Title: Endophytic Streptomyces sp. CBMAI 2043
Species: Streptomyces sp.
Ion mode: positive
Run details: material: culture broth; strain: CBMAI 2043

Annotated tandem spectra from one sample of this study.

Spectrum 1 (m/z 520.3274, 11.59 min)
MZ=55.054; abundance=5; ion=C4H7+ | MZ=73.067; abundance=4 | MZ=89.060; abundance=100; ion=C4H9O2+ (*CCOCCO) | MZ=90.064; abundance=5 | MZ=133.086; abundance=79; ion=C6H13O3+ (*CCOCCOCCO) | MZ=175.098; abundance=7 | MZ=177.113; abundance=14; ion=C8H17O4+ (*CCOCCOCCOCCO) | MZ=178.118; abundance=5
MZ=221.137; abundance=3 | MZ=503.301; abundance=4
Annotation: [M+NH4]+ of C22H46O12: undecaethylene glycol, OCCOCCOCCOCCOCCOCCOCCOCCOCCOCCOCCO. Likely class: Organooxygen compounds. Confidence 0.94.
Possible structures for C22H46O12 [M+NH4]+ (probability): 94% undecaethylene glycol, OCCOCCOCCOCCOCCOCCOCCOCCOCCOCCOCCO | 6% other

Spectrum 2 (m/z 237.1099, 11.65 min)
MZ=55.054; abundance=23; ion=C4H7+ | MZ=57.069; abundance=100; ion=C4H9+ | MZ=111.045; abundance=42; ion=C6H7O2+ | MZ=125.060; abundance=28; ion=C7H9O2+ | MZ=153.013; abundance=21 | MZ=153.055; abundance=37; ion=C8H9O3+ (C5H8O lost) | MZ=182.054; abundance=29 | MZ=191.106; abundance=29; ion=C12H15O2+ (CH2O2 lost)
MZ=195.103; abundance=36; ion=C11H15O3+ (C2H2O lost) | MZ=209.119; abundance=22
Annotation: The ion is C13H17O4+. Confidence 0.98.

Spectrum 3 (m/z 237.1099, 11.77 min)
MZ=57.069; abundance=84; ion=C4H9+ | MZ=109.029; abundance=32; ion=C6H5O2+ | MZ=111.044; abundance=100; ion=C6H7O2+ | MZ=126.128; abundance=25 | MZ=153.055; abundance=51; ion=C8H9O3+ (C5H8O lost) | MZ=191.105; abundance=32 | MZ=194.092; abundance=28 | MZ=195.102; abundance=24; ion=C11H15O3+ (C2H2O lost)
MZ=209.118; abundance=24; ion=C12H17O3+ (CO lost) | MZ=210.119; abundance=26
Annotation: The ion is C13H17O4+. Confidence 0.98.
Possible structures for C13H16O4 [M+H]+ (probability): 7% Ethyl vanillin isobutyrate, CCOc1cc(C=O)ccc1OC(=O)C(C)C | 5% methyl 2-(2,2-dimethylpropanoyloxy)benzoate, COC(=O)c1ccccc1OC(=O)C(C)(C)C | 3% (4-formyl-2-methoxyphenyl) 2-methylbutanoate, CCC(C)C(=O)Oc1ccc(C=O)cc1OC | 85% other

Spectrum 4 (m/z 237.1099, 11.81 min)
MZ=57.070; abundance=100; ion=C4H9+ | MZ=83.049; abundance=43; ion=C5H7O+ | MZ=95.086; abundance=29; ion=C7H11+ | MZ=107.047; abundance=33 | MZ=111.044; abundance=89; ion=C6H7O2+ | MZ=111.082; abundance=35 | MZ=153.055; abundance=63; ion=C8H9O3+ (C5H8O lost) | MZ=181.052; abundance=35
MZ=191.108; abundance=34 | MZ=195.101; abundance=38; ion=C11H15O3+ (C2H2O lost)
Annotation: The ion is C13H17O4+. Confidence 0.98.
Possible structures for C13H16O4 [M+H]+ (probability): 14% COc1cc2c(cc1OC)C(=O)CC(C)(C)O2 | 86% other

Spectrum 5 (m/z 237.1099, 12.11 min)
MZ=55.054; abundance=33; ion=C4H7+ | MZ=57.070; abundance=100; ion=C4H9+ | MZ=107.052; abundance=41 | MZ=111.044; abundance=98; ion=C6H7O2+ | MZ=125.020; abundance=44 | MZ=153.055; abundance=86; ion=C8H9O3+ (C5H8O lost) | MZ=163.037; abundance=67 | MZ=167.106; abundance=34; ion=C10H15O2+ (C3H2O2 lost)
MZ=181.050; abundance=43; ion=C9H9O4+ (C4H8 lost) | MZ=191.107; abundance=36; ion=C12H15O2+ (CH2O2 lost)
Annotation: The ion is C13H17O4+. Confidence 0.99.

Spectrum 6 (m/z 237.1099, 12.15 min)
MZ=55.018; abundance=16; ion=C3H3O+ | MZ=57.069; abundance=100; ion=C4H9+ | MZ=83.049; abundance=15; ion=C5H7O+ | MZ=107.049; abundance=17; ion=C7H7O+ | MZ=111.045; abundance=79; ion=C6H7O2+ | MZ=135.045; abundance=38 | MZ=145.100; abundance=15; ion=C11H13+ (C2H4O4 lost) | MZ=153.056; abundance=17; ion=C8H9O3+ (C5H8O lost)
MZ=191.106; abundance=47 | MZ=195.101; abundance=26; ion=C11H15O3+ (C2H2O lost)
Annotation: The ion is C13H17O4+. Confidence 0.99.
Possible structures for C13H16O4 [M+H]+ (probability): 7% 6-tert-butyl-2,3-dihydro-1,4-benzodioxine-2-carboxylic acid, CC(C)(C)c1ccc2c(c1)OCC(C(=O)O)O2 | 4% (2-formyl-3-hydroxyphenyl)methyl 2,2-dimethylpropanoate, CC(C)(C)C(=O)OCc1cccc(O)c1C=O | 89% other

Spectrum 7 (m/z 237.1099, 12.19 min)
MZ=57.069; abundance=77 | MZ=111.045; abundance=100; ion=C6H7O2+ | MZ=111.079; abundance=23 | MZ=114.078; abundance=22 | MZ=123.067; abundance=28 | MZ=137.023; abundance=25; ion=C7H5O3+ | MZ=153.055; abundance=49; ion=C8H9O3+ (C5H8O lost) | MZ=181.049; abundance=77; ion=C9H9O4+ (C4H8 lost)
MZ=191.106; abundance=33; ion=C12H15O2+ (CH2O2 lost) | MZ=209.118; abundance=27; ion=C12H17O3+ (CO lost)
Annotation: The ion is C13H17O4+. Confidence 0.93.

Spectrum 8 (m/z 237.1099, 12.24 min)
MZ=55.016; abundance=58 | MZ=57.070; abundance=100; ion=C4H9+ | MZ=83.051; abundance=26 | MZ=85.029; abundance=16; ion=C4H5O2+ | MZ=111.045; abundance=55; ion=C6H7O2+ | MZ=111.081; abundance=16; ion=C7H11O+ | MZ=125.024; abundance=20; ion=C6H5O3+ | MZ=153.055; abundance=22; ion=C8H9O3+ (C5H8O lost)
MZ=191.108; abundance=21; ion=C12H15O2+ (CH2O2 lost) | MZ=195.101; abundance=39; ion=C11H15O3+ (C2H2O lost)
Annotation: The ion is C13H17O4+. Confidence 0.98.

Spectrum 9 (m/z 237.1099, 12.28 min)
MZ=57.069; abundance=100; ion=C4H9+ | MZ=83.049; abundance=19; ion=C5H7O+ | MZ=89.057; abundance=17 | MZ=111.044; abundance=83; ion=C6H7O2+ | MZ=111.081; abundance=19; ion=C7H11O+ | MZ=125.059; abundance=28; ion=C7H9O2+ | MZ=153.055; abundance=59; ion=C8H9O3+ (C5H8O lost) | MZ=163.039; abundance=16; ion=C9H7O3+ (C4H10O lost)
MZ=181.049; abundance=45; ion=C9H9O4+ (C4H8 lost) | MZ=181.123; abundance=15; ion=C11H17O2+ (C2O2 lost)
Annotation: The ion is C13H17O4+. Confidence 0.99.

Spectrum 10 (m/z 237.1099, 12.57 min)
MZ=57.069; abundance=75; ion=C4H9+ | MZ=69.069; abundance=23; ion=C5H9+ | MZ=83.050; abundance=25; ion=C5H7O+ | MZ=111.044; abundance=100; ion=C6H7O2+ | MZ=125.059; abundance=49; ion=C7H9O2+ | MZ=145.100; abundance=20; ion=C11H13+ (C2H4O4 lost) | MZ=153.054; abundance=44; ion=C8H9O3+ (C5H8O lost) | MZ=181.049; abundance=47; ion=C9H9O4+ (C4H8 lost)
MZ=191.106; abundance=22; ion=C12H15O2+ (CH2O2 lost) | MZ=195.101; abundance=42; ion=C11H15O3+ (C2H2O lost)
Annotation: The ion is C13H17O4+. Confidence 0.99.

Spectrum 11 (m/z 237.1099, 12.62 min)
MZ=55.054; abundance=17; ion=C4H7+ | MZ=57.070; abundance=100; ion=C4H9+ | MZ=69.032; abundance=24 | MZ=83.048; abundance=17 | MZ=109.029; abundance=28; ion=C6H5O2+ | MZ=111.045; abundance=65; ion=C6H7O2+ | MZ=112.955; abundance=21 | MZ=125.059; abundance=40; ion=C7H9O2+
MZ=153.055; abundance=19; ion=C8H9O3+ (C5H8O lost) | MZ=163.112; abundance=28; ion=C11H15O+ (C2H2O3 lost)
Annotation: The ion is C13H17O4+. Confidence 0.98.

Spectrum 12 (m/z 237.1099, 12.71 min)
MZ=55.018; abundance=29; ion=C3H3O+ | MZ=57.070; abundance=100; ion=C4H9+ | MZ=109.029; abundance=28; ion=C6H5O2+ | MZ=111.044; abundance=94; ion=C6H7O2+ | MZ=111.081; abundance=31; ion=C7H11O+ | MZ=125.061; abundance=49 | MZ=153.055; abundance=61; ion=C8H9O3+ (C5H8O lost) | MZ=181.051; abundance=40; ion=C9H9O4+ (C4H8 lost)
MZ=191.105; abundance=32 | MZ=195.101; abundance=56; ion=C11H15O3+ (C2H2O lost)
Annotation: The ion is C13H17O4+. Confidence 0.98.
Possible structures for C13H16O4 [M+H]+ (probability): 13% COc1cc2c(cc1OC)C(=O)CC(C)(C)O2 | 87% other
